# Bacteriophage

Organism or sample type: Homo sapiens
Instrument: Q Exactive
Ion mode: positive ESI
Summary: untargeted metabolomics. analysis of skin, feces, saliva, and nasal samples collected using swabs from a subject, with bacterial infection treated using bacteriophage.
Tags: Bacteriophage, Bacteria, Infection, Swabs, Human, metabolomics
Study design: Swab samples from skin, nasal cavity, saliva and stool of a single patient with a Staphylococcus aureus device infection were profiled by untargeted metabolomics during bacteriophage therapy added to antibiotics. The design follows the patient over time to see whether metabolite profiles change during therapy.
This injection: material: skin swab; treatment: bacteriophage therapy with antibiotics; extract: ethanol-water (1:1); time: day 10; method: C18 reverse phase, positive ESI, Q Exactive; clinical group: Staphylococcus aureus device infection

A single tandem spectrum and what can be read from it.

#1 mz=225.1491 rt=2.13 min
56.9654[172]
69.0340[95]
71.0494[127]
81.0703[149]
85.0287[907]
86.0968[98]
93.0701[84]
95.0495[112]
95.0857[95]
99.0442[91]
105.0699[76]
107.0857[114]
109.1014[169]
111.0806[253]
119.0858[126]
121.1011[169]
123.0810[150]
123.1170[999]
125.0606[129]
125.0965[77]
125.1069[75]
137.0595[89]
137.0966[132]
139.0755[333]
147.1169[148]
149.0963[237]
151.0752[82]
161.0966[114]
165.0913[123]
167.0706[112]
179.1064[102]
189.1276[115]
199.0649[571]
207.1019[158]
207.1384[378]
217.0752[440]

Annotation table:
1 (225.1491): Ion C13H21O3+, likely [M+H]+ of C13H20O3; structure open. Confidence 0.95.
Peaks:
  69.0340 = C4H5O+ (loss of C9H16O2)
  71.0494 = C4H7O+ (loss of C9H14O2)
  81.0703 = C6H9+ (loss of C7H12O3)
  85.0287 = C4H5O2+ (loss of C9H16O)
  93.0701 = C7H9+ (loss of C6H12O3)
  95.0495 = C6H7O+ (loss of C7H14O2)
  95.0857 = C7H11+ (loss of C6H10O3)
  99.0442 = C5H7O2+ (loss of C8H14O)
  105.0699 = C8H9+ (loss of C5H12O3)
  107.0857 = C8H11+ (loss of C5H10O3)
  109.1014 = C8H13+ (loss of C5H8O3)
  111.0806 = C7H11O+ (loss of C6H10O2)
  119.0858 = C9H11+ (loss of C4H10O3)
  121.1011 = C9H13+ (loss of C4H8O3)
  123.0810 = C8H11O+ (loss of C5H10O2)
  123.1170 = C9H15+ (loss of C4H6O3)
  125.0606 = C7H9O2+ (loss of C6H12O)
  125.0965 = C8H13O+ (loss of C5H8O2)
  137.0595 = C8H9O2+ (loss of C5H12O)
  137.0966 = C9H13O+ (loss of C4H8O2)
  139.0755 = C8H11O2+ (loss of C5H10O)
  147.1169 = C11H15+ (loss of C2H6O3)
  149.0963 = C10H13O+ (loss of C3H8O2)
  151.0752 = C9H11O2+ (loss of C4H10O)
  161.0966 = C11H13O+ (loss of C2H8O2)
  165.0913 = C10H13O2+ (loss of C3H8O)
  167.0706 = C9H11O3+ (loss of C4H10)
  179.1064 = C11H15O2+ (loss of C2H6O)
  189.1276 = C13H17O+ (loss of 2 H2O)
  207.1384 = C13H19O2+ (loss of H2O)
